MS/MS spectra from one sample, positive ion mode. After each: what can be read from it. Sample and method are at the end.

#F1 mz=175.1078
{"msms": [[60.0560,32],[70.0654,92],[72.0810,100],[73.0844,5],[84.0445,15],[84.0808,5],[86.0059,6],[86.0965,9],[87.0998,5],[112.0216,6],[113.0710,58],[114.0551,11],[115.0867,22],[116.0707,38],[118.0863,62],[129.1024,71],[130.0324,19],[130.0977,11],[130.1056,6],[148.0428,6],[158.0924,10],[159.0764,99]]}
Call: Level 3: C7H14N2O3 | [M+H]+ | Gly-Val or isomer | CC(C)C(NC(=O)CN)C(=O)O. Class: Carboxylic acids and derivatives. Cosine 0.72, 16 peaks. Elutes at 22 s.
Peak assignments: 70.0654 C4H8N+; 72.0810 C4H10N+; 84.0445 C4H6NO+; 84.0808 C5H10N+; 86.0965 C5H12N+; 113.0710 C5H9N2O+; 114.0551 C5H8NO2+; 115.0867 C5H11N2O+; 116.0707 C5H10NO2+; 118.0863 C5H12NO2+; 129.1024 C6H13N2O+; 159.0764 C6H11N2O3+

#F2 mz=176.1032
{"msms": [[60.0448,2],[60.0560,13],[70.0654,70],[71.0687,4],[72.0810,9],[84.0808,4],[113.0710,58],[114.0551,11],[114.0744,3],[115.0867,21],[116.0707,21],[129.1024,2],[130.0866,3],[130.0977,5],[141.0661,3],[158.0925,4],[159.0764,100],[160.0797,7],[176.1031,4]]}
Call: Putatively Citrulline (C6H13N3O3, [M+H]+): C(=O)(O)C(N)CCCNC(N)=O. Belongs to Organic acids and derivatives / Carboxylic acids and derivatives. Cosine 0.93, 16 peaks. Elutes at 16 s.
Peak assignments: 70.0654 C4H8N+; 113.0710 C5H9N2O+; 114.0551 C5H8NO2+; 115.0867 C5H11N2O+; 116.0707 C5H10NO2+ (piece *CCCC(N)C(=O)O); 130.0977 C5H12N3O+; 141.0661 C6H9N2O2+; 159.0764 C6H11N2O3+; 176.1031 C6H14N3O3+ (precursor)

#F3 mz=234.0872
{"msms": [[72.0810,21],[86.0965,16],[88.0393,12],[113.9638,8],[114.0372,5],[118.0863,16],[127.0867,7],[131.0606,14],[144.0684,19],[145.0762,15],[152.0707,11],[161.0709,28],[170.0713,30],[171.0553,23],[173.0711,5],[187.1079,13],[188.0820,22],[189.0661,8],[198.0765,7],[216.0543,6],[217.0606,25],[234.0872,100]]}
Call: C11H12N3O3+; most likely C11H11N3O3 as [M+H]+. No structure assigned. Elutes at 24 s.
Peak assignments: 88.0393 C3H6NO2+; 131.0606 C8H7N2+; 144.0684 C9H8N2+•; 145.0762 C9H9N2+; 152.0707 C8H10NO2+; 161.0709 C9H9N2O+; 170.0713 C10H8N3+; 171.0553 C10H7N2O+; 173.0711 C10H9N2O+; 188.0820 C10H10N3O+; 189.0661 C10H9N2O2+; 217.0606 C11H9N2O3+; 234.0872 C11H12N3O3+ (precursor)
Possible structures for C11H11N3O3 [M+H]+ (probability): 0.26 1-nitroso-tryptophan, NC(Cc1cn(N=O)c2ccccc12)C(=O)O; 0.09 2-amino-3-hydroxy-3-quinoxalin-2-ylpropanoic acid, NC(C(=O)O)C(O)c1cnc2ccccc2n1; 0.05 2-amino-3-(6-imino-7-oxo-1H-indol-3-yl)propanoic acid, N=C1C=Cc2c(CC(N)C(=O)O)c[nH]c2C1=O; 0.60 something else

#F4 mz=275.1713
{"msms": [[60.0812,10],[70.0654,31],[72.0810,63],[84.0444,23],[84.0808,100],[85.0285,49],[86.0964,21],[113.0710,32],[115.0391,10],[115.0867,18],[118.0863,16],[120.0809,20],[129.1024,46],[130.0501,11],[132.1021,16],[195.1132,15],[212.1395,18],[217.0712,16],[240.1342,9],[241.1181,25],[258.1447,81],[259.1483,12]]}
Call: C11H23N4O4+; most likely C11H22N4O4 as [M+H]+. No structure assigned. Likely class: Carboxylic acids and derivatives. Elutes at 22 s.
Peak assignments: 60.0812 C3H10N+; 70.0654 C4H8N+; 72.0810 C4H10N+; 84.0444 C4H6NO+; 84.0808 C5H10N+; 85.0285 C4H5O2+; 86.0964 C5H12N+; 113.0710 C5H9N2O+; 115.0391 C5H7O3+; 115.0867 C5H11N2O+; 118.0863 C5H12NO2+; 120.0809 C8H10N+; 129.1024 C6H13N2O+; 130.0501 C5H8NO3+; 132.1021 C6H14NO2+; 195.1132 C10H15N2O2+; 212.1395 C10H18N3O2+; 240.1342 C11H18N3O3+; 258.1447 C11H20N3O4+
Possible structures for C11H22N4O4 [M+H]+ (probability): 0.45 CC(C)C(NC(=O)C(N)CCCNC(N)=O)C(=O)O; 0.55 something else

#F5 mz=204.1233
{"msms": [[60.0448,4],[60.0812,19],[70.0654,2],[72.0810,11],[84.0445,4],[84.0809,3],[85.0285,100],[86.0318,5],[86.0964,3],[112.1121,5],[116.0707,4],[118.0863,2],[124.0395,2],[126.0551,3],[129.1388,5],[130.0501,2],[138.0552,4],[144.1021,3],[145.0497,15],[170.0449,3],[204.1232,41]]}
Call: The ion is C9H18NO4+. Elutes at 17 s.
Peak assignments: 60.0448 C2H6NO+; 60.0812 C3H10N+; 72.0810 C4H10N+; 85.0285 C4H5O2+; 112.1121 C7H14N+; 116.0707 C5H10NO2+; 145.0497 C6H9O4+; 204.1232 C9H18NO4+ (precursor)
Possible structures for C9H18NO4 [M+H]+ (probability): 0.30 Acetylcarnitine, CC(=O)OC(CC(=O)O)C[N+](C)(C)C; 0.70 something else

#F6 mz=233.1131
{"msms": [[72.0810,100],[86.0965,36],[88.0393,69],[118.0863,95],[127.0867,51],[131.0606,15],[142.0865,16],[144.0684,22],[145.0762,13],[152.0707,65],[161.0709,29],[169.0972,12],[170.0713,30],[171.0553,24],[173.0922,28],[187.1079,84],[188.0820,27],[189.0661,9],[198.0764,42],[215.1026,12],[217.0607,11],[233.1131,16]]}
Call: Level 3: related to the [M+H]+ ion of aspartylleucine, CC(C)CC(NC(=O)C(N)CC(=O)O)C(=O)O, with -CH2 (-14.0157 Da). Formula C9H16N2O5, [M+H]+. The formula is firmer than the structure. Elutes at 22 s.
Peak assignments: 72.0810 C4H10N+; 86.0965 C5H12N+; 88.0393 C3H6NO2+; 118.0863 C5H12NO2+; 127.0867 C6H11N2O+; 142.0865 C7H12NO2+; 152.0707 C8H10NO2+; 169.0972 C8H13N2O2+; 173.0922 C7H13N2O3+; 187.1079 C8H15N2O3+; 198.0764 C9H12NO4+; 215.1026 C9H15N2O4+; 233.1131 C9H17N2O5+ (precursor)

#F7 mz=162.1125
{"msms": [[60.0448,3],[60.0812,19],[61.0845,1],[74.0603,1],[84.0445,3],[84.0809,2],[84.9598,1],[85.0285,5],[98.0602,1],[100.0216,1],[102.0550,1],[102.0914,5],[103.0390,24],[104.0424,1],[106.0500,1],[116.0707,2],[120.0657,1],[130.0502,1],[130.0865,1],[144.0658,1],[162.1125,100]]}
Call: The ion is C7H16NO3+. Elutes at 16 s.
Peak assignments: 60.0448 C2H6NO+; 60.0812 C3H10N+; 84.0445 C4H6NO+; 84.0809 C5H10N+; 85.0285 C4H5O2+; 102.0914 C5H12NO+; 103.0390 C4H7O3+; 106.0500 C3H8NO3+; 116.0707 C5H10NO2+; 162.1125 C7H16NO3+ (precursor)

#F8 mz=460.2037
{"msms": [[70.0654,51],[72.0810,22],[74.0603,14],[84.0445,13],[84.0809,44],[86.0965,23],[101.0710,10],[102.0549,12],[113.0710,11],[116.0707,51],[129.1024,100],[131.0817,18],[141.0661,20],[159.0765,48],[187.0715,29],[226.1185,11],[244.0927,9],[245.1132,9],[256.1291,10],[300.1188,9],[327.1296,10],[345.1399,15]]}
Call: C18H30N5O9+; most likely C18H29N5O9 as [M+H]+. No structure assigned. Likely class: Polypeptides. Elutes at 26 s.
Peak assignments: 70.0654 C4H8N+; 72.0810 C4H10N+; 74.0603 C3H8NO+; 84.0445 C4H6NO+; 84.0809 C5H10N+; 86.0965 C5H12N+; 101.0710 C4H9N2O+; 102.0549 C4H8NO2+; 113.0710 C5H9N2O+; 116.0707 C5H10NO2+; 129.1024 C6H13N2O+; 131.0817 C5H11N2O2+; 141.0661 C6H9N2O2+; 159.0765 C6H11N2O3+; 187.0715 C7H11N2O4+; 226.1185 C10H16N3O3+; 244.0927 C9H14N3O5+; 245.1132 C10H17N2O5+; 256.1291 C11H18N3O4+; 300.1188 C12H18N3O6+; 327.1296 C13H19N4O6+; 345.1399 C13H21N4O7+
Possible structures for C18H29N5O9 [M+H]+ (probability): 0.12 CC(O)C(NC(=O)CNC(=O)C(CCC(=O)O)NC(=O)CN)C(=O)N1CCCC1C(=O)O (in silico); 0.88 something else

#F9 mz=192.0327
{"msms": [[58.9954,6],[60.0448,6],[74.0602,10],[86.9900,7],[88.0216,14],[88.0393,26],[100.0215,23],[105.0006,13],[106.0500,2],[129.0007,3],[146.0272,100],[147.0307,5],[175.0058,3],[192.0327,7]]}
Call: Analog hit: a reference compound | CC(NC(CS)C(=O)O)C(=O)O | [M+H]+ | delta -2.0157 | -H2. Likely C6H9NO4S, observed as [M+H]+. Reads as two fewer hydrogens (one more ring or double bond). The scaffold is a hypothesis. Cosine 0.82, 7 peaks. Elutes at 18 s.
Peak assignments: 58.9954 C2H3S+; 86.9900 C3H3OS+; 88.0393 C3H6NO2+; 100.0215 C4H6NS+; 105.0006 C3H5O2S+; 129.0007 C5H5O2S+; 146.0272 C5H8NO2S+; 192.0327 C6H10NO4S+ (precursor)

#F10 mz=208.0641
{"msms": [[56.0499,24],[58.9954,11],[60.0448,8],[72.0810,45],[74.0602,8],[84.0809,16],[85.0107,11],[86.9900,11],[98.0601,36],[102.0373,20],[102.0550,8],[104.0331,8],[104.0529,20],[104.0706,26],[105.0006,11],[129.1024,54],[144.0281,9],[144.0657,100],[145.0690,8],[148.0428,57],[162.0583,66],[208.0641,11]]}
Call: C7H14NO4S+; most likely C7H13NO4S as [M+H]+. No structure assigned. Likely class: Carboxylic acids and derivatives. Elutes at 20 s.
Peak assignments: 56.0499 C3H6N+; 58.9954 C2H3S+; 60.0448 C2H6NO+; 72.0810 C4H10N+; 74.0602 C3H8NO+; 84.0809 C5H10N+; 85.0107 C4H5S+; 86.9900 C3H3OS+; 98.0601 C5H8NO+; 102.0373 C4H8NS+; 102.0550 C4H8NO2+; 104.0529 C4H10NS+; 104.0706 C4H10NO2+; 105.0006 C3H5O2S+; 144.0657 C6H10NO3+; 148.0428 C5H10NO2S+; 162.0583 C6H12NO2S+; 208.0641 C7H14NO4S+ (precursor)
Possible structures for C7H13NO4S [M+H]+ (probability): 0.28 N-Acetylmethionine sulfoxide, CC(=O)NC(CCS(C)=O)C(=O)O; 0.72 something else

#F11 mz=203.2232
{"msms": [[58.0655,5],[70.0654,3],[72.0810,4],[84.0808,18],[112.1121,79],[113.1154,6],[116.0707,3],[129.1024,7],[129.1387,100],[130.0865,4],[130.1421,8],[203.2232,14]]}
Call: Level 2: Spermine | C10H26N4 | [M+H]+ | NCCCNCCCCNCCCN. (Organic nitrogen compounds > Organonitrogen compounds). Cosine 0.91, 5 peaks. Elutes at 13 s.
Peak assignments: 58.0655 C3H8N+; 72.0810 C4H10N+; 84.0808 C5H10N+; 129.1387 C7H17N2+ (piece *CCCCNCCCN); 203.2232 C10H27N4+ (precursor)

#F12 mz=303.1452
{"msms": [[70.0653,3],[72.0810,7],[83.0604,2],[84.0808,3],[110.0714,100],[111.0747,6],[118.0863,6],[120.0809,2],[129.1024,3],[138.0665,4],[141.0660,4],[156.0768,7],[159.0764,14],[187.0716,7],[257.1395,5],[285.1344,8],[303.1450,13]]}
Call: C15H19N4O3+; most likely C15H18N4O3 as [M+H]+. No structure assigned. Likely class: Carboxylic acids and derivatives. Elutes at 26 s.
Peak assignments: 72.0810 C4H10N+; 110.0714 C5H8N3+; 118.0863 C5H12NO2+; 141.0660 C6H9N2O2+; 156.0768 C6H10N3O2+; 159.0764 C6H11N2O3+; 257.1395 C14H17N4O+; 285.1344 C15H17N4O2+; 303.1450 C15H19N4O3+ (precursor)
Possible structures for C15H18N4O3 [M+H]+ (probability): 0.47 Histidinyl-Phenylalanine, NC(Cc1cnc[nH]1)C(=O)NC(Cc1ccccc1)C(=O)O; 0.53 something else

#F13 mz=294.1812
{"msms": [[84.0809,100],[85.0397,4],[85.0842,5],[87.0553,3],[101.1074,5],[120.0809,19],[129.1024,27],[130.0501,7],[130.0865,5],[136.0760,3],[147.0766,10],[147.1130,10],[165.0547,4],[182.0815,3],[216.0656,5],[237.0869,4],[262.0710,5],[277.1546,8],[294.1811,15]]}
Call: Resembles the [M+H]+ spectrum of a known compound (NCCCCC(NC(=O)Cc1ccccc1)C(=O)O, m/z 265.1547); the precursor differs by +CH3N. Formula C15H23N3O3, [M+H]+. Treat the relationship as a lead only. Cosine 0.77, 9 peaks. Elutes at 27 s.
Peak assignments: 84.0809 C5H10N+; 101.1074 C5H13N2+; 120.0809 C8H10N+; 129.1024 C6H13N2O+; 130.0865 C6H12NO2+; 136.0760 C8H10NO+; 147.1130 C6H15N2O2+; 277.1546 C15H21N2O3+; 294.1811 C15H24N3O3+ (precursor)

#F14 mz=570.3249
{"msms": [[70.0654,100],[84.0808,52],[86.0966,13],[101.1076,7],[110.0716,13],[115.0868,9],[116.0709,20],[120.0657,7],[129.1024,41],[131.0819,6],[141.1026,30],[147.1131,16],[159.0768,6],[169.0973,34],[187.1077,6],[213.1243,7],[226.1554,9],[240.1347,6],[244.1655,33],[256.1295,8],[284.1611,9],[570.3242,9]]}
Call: C25H44N7O8+; most likely C25H43N7O8 as [M+H]+. No structure assigned. Likely class: Polypeptides. Elutes at 21 s.
Peak assignments: 70.0654 C4H8N+; 84.0808 C5H10N+; 86.0966 C5H12N+; 101.1076 C5H13N2+; 110.0716 C5H8N3+; 115.0868 C5H11N2O+; 116.0709 C5H10NO2+; 120.0657 C4H10NO3+; 129.1024 C6H13N2O+; 131.0819 C5H11N2O2+; 141.1026 C7H13N2O+; 147.1131 C6H15N2O2+; 159.0768 C6H11N2O3+; 169.0973 C8H13N2O2+; 187.1077 C8H15N2O3+; 213.1243 C10H17N2O3+; 226.1554 C11H20N3O2+; 240.1347 C11H18N3O3+; 244.1655 C11H22N3O3+; 256.1295 C11H18N3O4+; 570.3242 C25H44N7O8+ (precursor)
Possible structures for C25H43N7O8 [M+H]+ (probability): 0.17 CC(NC(=O)C(N)CO)C(=O)N1CCCC1C(=O)NC(C)C(=O)N1CCCC1C(=O)NC(CCCCN)C(=O)O (in silico); 0.83 something else

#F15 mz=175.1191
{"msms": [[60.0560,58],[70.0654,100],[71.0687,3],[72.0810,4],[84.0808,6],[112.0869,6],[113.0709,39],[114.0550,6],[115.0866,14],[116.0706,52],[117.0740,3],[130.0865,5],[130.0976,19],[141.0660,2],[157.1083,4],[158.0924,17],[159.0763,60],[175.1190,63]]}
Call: The ion is C6H15N4O2+. Likely class: Carboxylic acids and derivatives. Possibly formed in the source. Elutes at 14 s.
Peak assignments: 70.0654 C4H8N+; 72.0810 C4H10N+; 84.0808 C5H10N+; 112.0869 C5H10N3+; 113.0709 C5H9N2O+; 114.0550 C5H8NO2+; 115.0866 C5H11N2O+; 116.0706 C5H10NO2+; 130.0976 C5H12N3O+; 158.0924 C6H12N3O2+; 175.1190 C6H15N4O2+ (precursor)

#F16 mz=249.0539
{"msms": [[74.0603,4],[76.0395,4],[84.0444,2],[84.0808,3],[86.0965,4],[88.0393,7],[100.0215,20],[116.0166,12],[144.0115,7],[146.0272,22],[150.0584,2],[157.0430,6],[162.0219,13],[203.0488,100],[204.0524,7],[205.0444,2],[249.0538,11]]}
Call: C8H13N2O5S+; most likely C8H12N2O5S as [M+H]+. No structure assigned. Likely class: Carboxylic acids and derivatives. Elutes at 25 s.
Peak assignments: 74.0603 C3H8NO+; 88.0393 C3H6NO2+; 100.0215 C4H6NS+; 116.0166 C4H6NOS+; 144.0115 C5H6NO2S+; 146.0272 C5H8NO2S+; 157.0430 C6H9N2OS+; 162.0219 C5H8NO3S+; 203.0488 C7H11N2O3S+; 249.0538 C8H13N2O5S+ (precursor)
Possible structures for C8H12N2O5S [M+H]+ (probability): 0.17 CC1(C(=O)O)NC(C(=O)NCC(=O)O)CS1 (in silico); 0.03 O=C(O)CNC(=O)C1CSCC(C(=O)O)N1 (in silico); 0.80 something else

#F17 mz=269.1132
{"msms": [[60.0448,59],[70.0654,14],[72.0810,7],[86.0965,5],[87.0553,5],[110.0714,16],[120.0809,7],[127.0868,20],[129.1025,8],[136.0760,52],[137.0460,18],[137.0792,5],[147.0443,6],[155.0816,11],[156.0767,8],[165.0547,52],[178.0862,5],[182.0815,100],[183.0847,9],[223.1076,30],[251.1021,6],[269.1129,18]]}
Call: Tentative: Ser-Tyr (C12H16N2O5, [M+H]+), NC(CO)C(=O)NC(Cc1ccc(O)cc1)C(=O)O, or a close isomer. Belongs to Carboxylic acids and derivatives. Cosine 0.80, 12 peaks. Elutes at 27 s.
Peak assignments: 60.0448 C2H6NO+; 87.0553 C3H7N2O+; 136.0760 C8H10NO+; 147.0443 C9H7O2+; 165.0547 C9H9O3+; 178.0862 C10H12NO2+; 182.0815 C9H12NO3+; 223.1076 C11H15N2O3+; 251.1021 C12H15N2O4+; 269.1129 C12H17N2O5+ (precursor)

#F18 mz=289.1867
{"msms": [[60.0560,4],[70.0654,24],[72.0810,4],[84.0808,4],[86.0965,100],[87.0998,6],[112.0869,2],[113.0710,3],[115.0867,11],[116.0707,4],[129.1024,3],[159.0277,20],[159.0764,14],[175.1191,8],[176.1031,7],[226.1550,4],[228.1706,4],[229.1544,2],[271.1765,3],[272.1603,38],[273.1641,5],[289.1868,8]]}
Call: C12H25N4O4+; most likely C12H24N4O4 as [M+H]+. No structure assigned. Likely class: Carboxylic acids and derivatives. Elutes at 22 s.
Peak assignments: 70.0654 C4H8N+; 72.0810 C4H10N+; 86.0965 C5H12N+; 115.0867 C5H11N2O+; 159.0277 C4H5N3O4+•; 159.0764 C6H11N2O3+; 175.1191 C6H15N4O2+; 176.1031 C6H14N3O3+; 272.1603 C12H22N3O4+; 289.1868 C12H25N4O4+ (precursor)

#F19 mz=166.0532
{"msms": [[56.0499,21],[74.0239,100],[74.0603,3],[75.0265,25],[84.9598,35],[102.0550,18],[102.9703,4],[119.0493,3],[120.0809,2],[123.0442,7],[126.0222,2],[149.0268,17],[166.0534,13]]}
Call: [M+H]+ of Methionine sulfoxide (C5H11NO3S); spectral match. CS(=O)CCC(N)C(=O)O. Belongs to Carboxylic acids and derivatives. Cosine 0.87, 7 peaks. Elutes at 17 s.
Peak assignments: 56.0499 C3H6N+; 74.0239 C2H4NO2+; 74.0603 C3H8NO+; 102.0550 C4H8NO2+ (piece *CCC(N)C(=O)O); 149.0268 C5H9O3S+; 166.0534 C5H12NO3S+ (precursor)

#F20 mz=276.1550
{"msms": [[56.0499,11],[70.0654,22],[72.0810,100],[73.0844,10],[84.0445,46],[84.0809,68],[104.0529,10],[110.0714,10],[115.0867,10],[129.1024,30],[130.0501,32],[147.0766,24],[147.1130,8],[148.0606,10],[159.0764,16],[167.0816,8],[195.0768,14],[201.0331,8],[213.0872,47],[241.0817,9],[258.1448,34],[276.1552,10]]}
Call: C11H22N3O5+; most likely C11H21N3O5 as [M+H]+. No structure assigned. Elutes at 19 s.
Peak assignments: 56.0499 C3H6N+; 70.0654 C4H8N+; 72.0810 C4H10N+; 84.0445 C4H6NO+; 84.0809 C5H10N+; 110.0714 C5H8N3+; 115.0867 C5H11N2O+; 129.1024 C6H13N2O+; 130.0501 C5H8NO3+; 147.0766 C5H11N2O3+; 147.1130 C6H15N2O2+; 148.0606 C5H10NO4+; 159.0764 C6H11N2O3+; 167.0816 C8H11N2O2+; 195.0768 C9H11N2O3+; 213.0872 C9H13N2O4+; 258.1448 C11H20N3O4+; 276.1552 C11H22N3O5+ (precursor)
Possible structures for C11H21N3O5 [M+H]+ (probability): 0.06 lysylglutamic acid, NCCCCC(N)C(=O)NC(CCC(=O)O)C(=O)O; 0.04 Val-Gly-Thr, CC(C)C(N)C(=O)NCC(=O)NC(C(=O)O)C(C)O; 0.90 something else

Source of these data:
Species: Homo sapiens
Mass spectrometer: Q Exactive
Preparation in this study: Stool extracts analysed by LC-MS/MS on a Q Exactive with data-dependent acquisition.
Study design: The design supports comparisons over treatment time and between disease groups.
Time: week 6
Material: feces
Clinical group: Crohn's disease
Study: Untargeted Metabolomics Samples UCSD
